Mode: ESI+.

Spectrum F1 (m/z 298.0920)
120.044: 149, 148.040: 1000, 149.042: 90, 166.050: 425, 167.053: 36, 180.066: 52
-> Best ion formula, uncertain: C13H16NO7+. Estimated probability 0.75. Elutes at 4.0 min.
Assigned peaks: 180.066: C9H10NO3+ (C4H6O4 lost) | 166.050: C8H8NO3+ (C5H8O4 lost) | 148.040: C8H6NO2+ (C5H10O5 lost) | 120.044: C7H6NO+ (C6H10O6 lost)

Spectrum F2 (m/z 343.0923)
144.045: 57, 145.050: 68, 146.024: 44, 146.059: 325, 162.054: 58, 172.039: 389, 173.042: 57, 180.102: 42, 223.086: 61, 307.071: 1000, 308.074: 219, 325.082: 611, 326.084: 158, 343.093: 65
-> C17H15N2O6+; most likely C17H14N2O6 as [M+H]+. No structure assigned. Estimated probability 0.92. Elutes at 4.1 min.
Assigned peaks: 343.093: C17H15N2O6+ (precursor) | 325.082: C17H13N2O5+ (H2O lost) | 307.071: C17H11N2O4+ (2 H2O lost) | 223.086: C14H11N2O+ (C3H4O5 lost) | 172.039: C10H6NO2+ (C7H9NO4 lost) | 162.054: C9H8NO2+ (C8H7NO4 lost) | 146.059: C9H8NO+ (C8H7NO5 lost) | 145.050: C6H9O4+ (C11H6N2O2 lost) | 144.045: C9H6NO+ (C8H9NO5 lost)

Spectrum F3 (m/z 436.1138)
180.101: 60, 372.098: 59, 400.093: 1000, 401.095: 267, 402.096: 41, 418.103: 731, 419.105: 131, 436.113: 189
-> Best formula C15H14FN9O6 as [M+H]+; not identified further. Elutes at 4.6 min.
Assigned peaks: 436.113: C15H15FN9O6+ (precursor) | 418.103: C15H13FN9O5+ (H2O lost) | 400.093: C15H11FN9O4+ (2 H2O lost) | 372.098: C14H11FN9O3+ (CH2O2 + H2O lost)

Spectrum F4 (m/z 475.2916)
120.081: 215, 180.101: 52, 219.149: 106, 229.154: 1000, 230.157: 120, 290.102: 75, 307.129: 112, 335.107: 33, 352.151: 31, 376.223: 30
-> C25H39N4O5+; most likely C25H38N4O5 as [M+H]+. No structure assigned. Estimated probability 0.97. Elutes at 4.6 min.
Structure candidates for C25H38N4O5 [M+H]+, most likely first: CCC(C)C(NC(=O)C1CCCN1C(=O)C(Cc1ccccc1)NC(=O)C(N)C(C)C)C(=O)O (in silico) 0.12 | CC(C)CC(NC(=O)C1CCCN1C(=O)C(Cc1ccccc1)NC(=O)C(N)C(C)C)C(=O)O (in silico) 0.05 | none of these 0.83
Assigned peaks: 307.129: C15H19N2O5+ (C10H20N2 lost) | 290.102: C15H16NO5+ (C10H23N3 lost) | 229.154: C11H21N2O3+ | 219.149: C13H19N2O+ | 180.101: C10H14NO2+ | 120.081: C8H10N+

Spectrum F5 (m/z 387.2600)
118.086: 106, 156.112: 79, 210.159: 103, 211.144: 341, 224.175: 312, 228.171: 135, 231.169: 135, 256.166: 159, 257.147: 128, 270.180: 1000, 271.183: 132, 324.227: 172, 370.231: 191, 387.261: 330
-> C18H35N4O5+; most likely C18H34N4O5 as [M+H]+. No structure assigned. Estimated probability 0.91. Elutes at 4.6 min.
Assigned peaks: 387.261: C18H35N4O5+ (precursor) | 370.231: C18H32N3O5+ (NH3 lost) | 324.227: C17H30N3O3+ (CH5NO2 lost) | 270.180: C13H24N3O3+ (C5H11NO2 lost) | 257.147: C12H21N2O4+ (C6H14N2O lost) | 256.166: C12H22N3O3+ (C6H13NO2 lost) | 231.169: C11H23N2O3+ (C7H12N2O2 lost) | 224.175: C12H22N3O+ (C6H13NO4 lost) | 211.144: C11H19N2O2+ (C7H16N2O3 lost) | 210.159: C11H20N3O+ (C7H15NO4 lost) | 156.112: C7H14N3O+ | 118.086: C5H12NO2+

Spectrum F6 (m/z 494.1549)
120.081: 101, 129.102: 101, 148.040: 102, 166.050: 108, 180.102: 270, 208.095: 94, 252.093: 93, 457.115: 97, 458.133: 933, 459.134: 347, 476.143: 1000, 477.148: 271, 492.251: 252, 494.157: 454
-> Ion C18H21FN9O7+; neutral C18H20FN9O7, RDBE 13; structure open. Elutes at 4.7 min.
Assigned peaks: 494.157: C18H21FN9O7+ (precursor) | 476.143: C18H19FN9O6+ (H2O lost) | 458.133: C18H17FN9O5+ (2 H2O lost) | 148.040: C5H7FNO3+ | 129.102: C6H13N2O+

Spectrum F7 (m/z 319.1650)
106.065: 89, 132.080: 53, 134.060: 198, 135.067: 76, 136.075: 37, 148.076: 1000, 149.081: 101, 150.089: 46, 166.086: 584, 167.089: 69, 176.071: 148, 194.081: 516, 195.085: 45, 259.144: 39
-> Composition C17H23N2O4+; not identified further. Estimated probability 0.99. Elutes at 4.8 min.
Assigned peaks: 194.081: C10H12NO3+ (C7H11NO lost) | 176.071: C10H10NO2+ (C7H13NO2 lost) | 166.086: C9H12NO2+ (C8H11NO2 lost) | 148.076: C9H10NO+ (C8H13NO3 lost) | 134.060: C8H8NO+ (C9H15NO3 lost) | 132.080: C9H10N+ (C8H13NO4 lost) | 106.065: C7H8N+

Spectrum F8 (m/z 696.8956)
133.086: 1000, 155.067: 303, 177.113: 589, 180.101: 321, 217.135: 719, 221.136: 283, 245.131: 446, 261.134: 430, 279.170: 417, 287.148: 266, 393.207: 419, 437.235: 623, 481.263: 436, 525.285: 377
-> Unknown. Elutes at 5.0 min.

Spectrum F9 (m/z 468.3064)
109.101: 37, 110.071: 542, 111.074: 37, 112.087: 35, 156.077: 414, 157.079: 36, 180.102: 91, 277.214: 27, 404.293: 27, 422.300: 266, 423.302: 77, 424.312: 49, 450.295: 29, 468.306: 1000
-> C24H42N3O6+; most likely C24H41N3O6 as [M+H]+. No structure assigned. Estimated probability 0.94. Elutes at 5.2 min.
Assigned peaks: 468.306: C24H42N3O6+ (precursor) | 450.295: C24H40N3O5+ (H2O lost) | 424.312: C23H42N3O4+ (CO2 lost) | 422.300: C23H40N3O4+ (CH2O2 lost) | 404.293: C23H38N3O3+ (CH2O2 + H2O lost) | 277.214: C18H29O2+ (C6H13N3O4 lost) | 180.102: C10H14NO2+ | 156.077: C6H10N3O2+ | 112.087: C5H10N3+ | 110.071: C5H8N3+ | 109.101: C8H13+

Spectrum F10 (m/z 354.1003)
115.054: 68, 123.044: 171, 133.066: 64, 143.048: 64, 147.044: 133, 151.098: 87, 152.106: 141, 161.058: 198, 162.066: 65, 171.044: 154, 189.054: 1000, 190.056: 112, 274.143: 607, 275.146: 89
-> C16H20NO6S+; most likely C16H19NO6S as [M+H]+. No structure assigned. Estimated probability 0.98. Elutes at 5.3 min.
Structure candidates for C16H19NO6S [M+H]+, most likely first: O=C(C=CC=Cc1ccc(O)c(OS(=O)(=O)O)c1)N1CCCCC1 (in silico) 0.08 | O=C(C=CC=Cc1ccc(OS(=O)(=O)O)c(O)c1)N1CCCCC1 (in silico) 0.07 | none of these 0.85
Assigned peaks: 274.143: C16H20NO3+ (SO3 lost) | 189.054: C11H9O3+ (C5H11NO3S lost) | 171.044: C11H7O2+ (C5H13NO4S lost) | 161.058: C10H9O2+ (C6H11NO4S lost) | 152.106: C9H14NO+ | 147.044: C9H7O2+ | 143.048: C10H7O+ | 133.066: C9H9O+ | 123.044: C7H7O2+ | 115.054: C9H7+

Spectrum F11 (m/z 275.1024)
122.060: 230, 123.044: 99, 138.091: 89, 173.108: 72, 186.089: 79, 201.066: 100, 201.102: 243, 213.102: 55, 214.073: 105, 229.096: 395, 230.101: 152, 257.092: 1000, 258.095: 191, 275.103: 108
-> C14H15N2O4+; most likely C14H14N2O4 as [M+H]+. No structure assigned. Class: Pyridines and derivatives. Estimated probability 0.93. Elutes at 5.4 min.
Assigned peaks: 275.103: C14H15N2O4+ (precursor) | 257.092: C14H13N2O3+ (H2O lost) | 229.096: C13H13N2O2+ (CH2O2 lost) | 213.102: C13H13N2O+ (CH2O3 lost) | 201.102: C12H13N2O+ (C2H2O3 lost) | 201.066: C11H9N2O2+ (C3H6O2 lost) | 186.089: C12H12NO+ (C2H3NO3 lost) | 173.108: C11H13N2+ (C3H2O4 lost) | 138.091: C8H12NO+ (C6H3NO3 lost) | 123.044: C7H7O2+ (C7H8N2O2 lost) | 122.060: C7H8NO+ (C7H7NO3 lost)

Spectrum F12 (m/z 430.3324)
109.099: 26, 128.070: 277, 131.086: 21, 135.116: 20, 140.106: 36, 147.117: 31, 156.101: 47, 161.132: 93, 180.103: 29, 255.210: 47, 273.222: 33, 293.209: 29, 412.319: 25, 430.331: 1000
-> Composition C27H44NO3+; not identified further. Estimated probability 1.00. Elutes at 5.5 min.
Assigned peaks: 430.331: C27H44NO3+ (precursor) | 412.319: C27H42NO2+ (H2O lost) | 293.209: C18H29O3+ (C9H15N lost) | 273.222: C19H29O+ (C8H15NO2 lost) | 255.210: C19H27+ (C8H17NO3 lost) | 161.132: C12H17+ | 156.101: C8H14NO2+ | 147.117: C11H15+ | 140.106: C8H14NO+ | 135.116: C10H15+ | 131.086: C10H11+ | 128.070: C6H10NO2+

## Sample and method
Organisms in the study include: Homo sapiens, Rattus norvegicus
Mass spectrometer: maXis
Preparation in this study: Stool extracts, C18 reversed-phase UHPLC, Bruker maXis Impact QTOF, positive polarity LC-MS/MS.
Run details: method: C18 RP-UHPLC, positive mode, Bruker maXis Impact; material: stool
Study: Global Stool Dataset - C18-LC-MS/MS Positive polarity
Keywords: Stool
